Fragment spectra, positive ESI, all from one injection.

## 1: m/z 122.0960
41.0377 19 C3H5+ loss of C5H7N
51.0211 28
53.0384 40 C4H5+ loss of C4H7N
58.0654 16 C3H8N+ loss of C5H4
68.0493 19 C4H6N+ loss of C4H6
77.0384 20 C6H5+ loss of C2H7N
78.0345 21 C5H4N+ loss of C3H8
79.0544 36 C6H7+ loss of C2H5N
106.0643 100 C7H8N+ loss of CH4
120.0804 27
Interpretation: Ion C8H12N+, likely [M+H]+ of C8H11N; structure open. Confidence 0.92. It comes off at 688 s.
Ranked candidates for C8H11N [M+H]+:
- 2,4,6-Trimethylpyridine, Cc1cc(C)nc(C)c1 18%
- 2,3,6-trimethylpyridine, Cc1ccc(C)c(C)n1 6%
- 2,3,5-Trimethylpyridine, Cc1cnc(C)c(C)c1 5%
- 2,4,5-trimethylpyridine, Cc1cc(C)c(C)cn1 4%
- other 67%

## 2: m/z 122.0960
41.0383 24 C3H5+ loss of C5H7N
51.0221 43 C4H3+ loss of C4H9N
53.0380 65 C4H5+ loss of C4H7N
77.0384 100 C6H5+ loss of C2H7N
79.0416 21
79.0542 91 C6H7+ loss of C2H5N
80.0493 11 C5H6N+ loss of C3H6
92.0507 12
105.0542 6
106.0650 47 C7H8N+ loss of CH4
Interpretation: The ion is C8H12N+. Likely class: Pyridines and derivatives. Confidence 1.00. It comes off at 694 s.

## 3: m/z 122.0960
41.0379 19 C3H5+ loss of C5H7N
51.0234 42 C4H3+ loss of C4H9N
53.0376 57 C4H5+ loss of C4H7N
56.9642 16
65.0371 10
66.0455 11
77.0381 100 C6H5+ loss of C2H7N
79.0539 51 C6H7+ loss of C2H5N
92.0471 14
106.0647 52 C7H8N+ loss of CH4
Interpretation: The ion is C8H12N+. Confidence 1.00. It comes off at 691 s.

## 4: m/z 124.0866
42.0331 81 C2H4N+ loss of C4H6N2
66.0337 11 C4H4N+ loss of C2H6N2
83.0601 67 C4H7N2+ loss of C2H3N
106.0638 5
107.0591 13 C6H7N2+ loss of NH3
124.0872 100 precursor
Interpretation: The ion is C6H10N3+. Confidence 1.00. It comes off at 689 s.

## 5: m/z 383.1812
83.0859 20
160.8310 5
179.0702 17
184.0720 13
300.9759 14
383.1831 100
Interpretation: No annotation. It comes off at 685 s.

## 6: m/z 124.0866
42.0333 100 C2H4N+ loss of C4H6N2
42.0673 2
59.0595 2
66.0335 7 C4H4N+ loss of C2H6N2
83.0604 49 C4H7N2+ loss of C2H3N
103.0544 2
107.0592 11 C6H7N2+ loss of NH3
124.0865 92 precursor
Interpretation: The ion is C6H10N3+. Confidence 1.00. It comes off at 690 s.

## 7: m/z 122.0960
41.0381 10 C3H5+ loss of C5H7N
53.0372 5
77.0388 2 C6H5+ loss of C2H7N
79.0540 16 C6H7+ loss of C2H5N
81.0693 18 C6H9+ loss of C2H3N
81.9373 5
106.0640 10 C7H8N+ loss of CH4
107.0726 33 C7H9N+•
120.0827 7
122.0956 100 precursor
Interpretation: The ion is C8H12N+. Confidence 1.00. It comes off at 690 s.

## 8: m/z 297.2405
41.0381 100 C3H5+
53.0372 27
55.0536 83 C4H7+
57.0332 46 C3H5O+
57.0694 58 C4H9+
67.0537 50 C5H7+
69.0701 31 C5H9+
79.0547 31 C6H7+
81.0684 31
95.0845 27 C7H11+
Interpretation: The ion is C18H33O3+. Confidence 1.00. It comes off at 695 s.

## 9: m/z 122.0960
41.0378 100 C3H5+ loss of C5H7N
51.0224 26 C4H3+ loss of C4H9N
65.0375 60 C5H5+ loss of C3H7N
77.0377 52 C6H5+ loss of C2H7N
78.0342 26 C5H4N+ loss of C3H8
79.0547 67 C6H7+ loss of C2H5N
93.0694 26 C7H9+ loss of CH3N
106.0644 65 C7H8N+ loss of CH4
107.0720 20 C7H9N+•
120.0801 62
Interpretation: Ion C8H12N+, likely [M+H]+ of C8H11N; structure open. Confidence 0.97. It comes off at 690 s.
Ranked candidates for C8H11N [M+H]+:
- 2,4,6-Trimethylpyridine, Cc1cc(C)nc(C)c1 16%
- 2,3,5-Trimethylpyridine, Cc1cnc(C)c(C)c1 9%
- 2,3,6-trimethylpyridine, Cc1ccc(C)c(C)n1 9%
- 2,4,5-trimethylpyridine, Cc1cc(C)c(C)cn1 3%
- other 63%

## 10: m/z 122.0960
41.0377 6 C3H5+ loss of C5H7N
47.0125 6
53.0382 11 C4H5+ loss of C4H7N
67.0518 1
77.0387 1 C6H5+ loss of C2H7N
79.0540 23 C6H7+ loss of C2H5N
81.0695 3 C6H9+ loss of C2H3N
94.0659 4
107.0724 18 C7H9N+•
122.0959 100 precursor
Interpretation: Ion C8H12N+, likely [M+H]+ of C8H11N; structure open. Likely class: Pyridines and derivatives. Confidence 0.95. It comes off at 691 s.
Ranked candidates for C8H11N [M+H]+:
- 2,4,6-Trimethylpyridine, Cc1cc(C)nc(C)c1 48%
- 2,3,6-trimethylpyridine, Cc1ccc(C)c(C)n1 6%
- other 46%

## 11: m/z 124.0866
42.0333 77 C2H4N+ loss of C4H6N2
54.9847 3
55.9343 4
66.0333 6 C4H4N+ loss of C2H6N2
67.0290 2
79.0554 4
83.0602 62 C4H7N2+ loss of C2H3N
104.0578 2
107.0608 6 C6H7N2+ loss of NH3
124.0870 100 precursor
Interpretation: The ion is C6H10N3+. Confidence 1.00. It comes off at 687 s.

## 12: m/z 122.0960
53.0381 17 C4H5+ loss of C4H7N
67.0533 2 C5H7+ loss of C3H5N
77.0389 7 C6H5+ loss of C2H7N
79.0536 4 C6H7+ loss of C2H5N
80.0491 5 C5H6N+ loss of C3H6
81.0702 9 C6H9+ loss of C2H3N
106.0520 2
106.0629 7
107.0722 15 C7H9N+•
122.0965 100 precursor
Interpretation: The ion is C8H12N+. Confidence 1.00. It comes off at 686 s.

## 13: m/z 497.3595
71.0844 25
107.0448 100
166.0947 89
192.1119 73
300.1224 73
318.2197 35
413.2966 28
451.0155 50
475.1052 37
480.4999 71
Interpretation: Unassigned. It comes off at 685 s.

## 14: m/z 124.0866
42.0334 100 C2H4N+ loss of C4H6N2
42.0657 2
43.0390 2
66.0337 11 C4H4N+ loss of C2H6N2
83.0599 47 C4H7N2+ loss of C2H3N
106.0660 3
107.0599 14 C6H7N2+ loss of NH3
124.0866 96 precursor
Interpretation: The ion is C6H10N3+. Confidence 1.00. It comes off at 695 s.

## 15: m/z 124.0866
42.0329 100 C2H4N+ loss of C4H6N2
42.0664 2
66.0335 7 C4H4N+ loss of C2H6N2
67.9346 5
83.0601 51 C4H7N2+ loss of C2H3N
83.0870 2
107.0609 6 C6H7N2+ loss of NH3
124.0870 88 precursor
Interpretation: The ion is C6H10N3+. Confidence 1.00. It comes off at 697 s.

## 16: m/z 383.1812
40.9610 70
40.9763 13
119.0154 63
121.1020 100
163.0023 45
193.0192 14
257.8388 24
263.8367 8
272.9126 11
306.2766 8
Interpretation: Unknown. It comes off at 685 s.

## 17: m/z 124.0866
42.0332 100 C2H4N+ loss of C4H6N2
42.0673 2
66.0344 9 C4H4N+ loss of C2H6N2
67.9350 4
78.0334 3
83.0604 84 C4H7N2+ loss of C2H3N
107.0605 16 C6H7N2+ loss of NH3
124.0865 99 precursor
Interpretation: The ion is C6H10N3+. Confidence 1.00. It comes off at 686 s.

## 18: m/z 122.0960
53.0375 4 C4H5+ loss of C4H7N
56.9633 3
65.0361 2
65.9394 2
66.0452 2
79.0535 17 C6H7+ loss of C2H5N
81.0688 5 C6H9+ loss of C2H3N
82.0650 3 C5H8N+ loss of C3H4
107.0723 13 C7H9N+•
122.0960 100 precursor
Interpretation: Ion C8H12N+, likely [M+H]+ of C8H11N; structure open. Confidence 0.95. It comes off at 696 s.
Ranked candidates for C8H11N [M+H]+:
- 2,4,6-Trimethylpyridine, Cc1cc(C)nc(C)c1 48%
- 2,3,6-trimethylpyridine, Cc1ccc(C)c(C)n1 6%
- other 46%

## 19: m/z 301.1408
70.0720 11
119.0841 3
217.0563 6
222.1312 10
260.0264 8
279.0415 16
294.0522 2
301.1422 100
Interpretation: Unassigned. It comes off at 688 s.

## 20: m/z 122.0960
41.0368 27
53.0374 43 C4H5+ loss of C4H7N
66.0461 27
77.0379 100 C6H5+ loss of C2H7N
78.0334 11 C5H4N+ loss of C3H8
79.0544 31 C6H7+ loss of C2H5N
89.0382 7
92.0489 9 C6H6N+ loss of C2H6
106.0641 41 C7H8N+ loss of CH4
120.0807 12
Interpretation: Ion C8H12N+, likely [M+H]+ of C8H11N; structure open. Confidence 0.98. It comes off at 693 s.
Ranked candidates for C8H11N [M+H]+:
- 2,4,6-Trimethylpyridine, Cc1cc(C)nc(C)c1 28%
- 2,3,6-trimethylpyridine, Cc1ccc(C)c(C)n1 6%
- 2,3,5-Trimethylpyridine, Cc1cnc(C)c(C)c1 4%
- other 62%

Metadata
Organism: Aspergillus section Flavi
Acquired on: Agilent Quadrupole Time-of-Flight LC/MS
Extract: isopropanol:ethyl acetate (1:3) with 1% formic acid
Medium: Czapek yeast agar (CYA)
Time: 7 days
Material: agar culture plugs
Study: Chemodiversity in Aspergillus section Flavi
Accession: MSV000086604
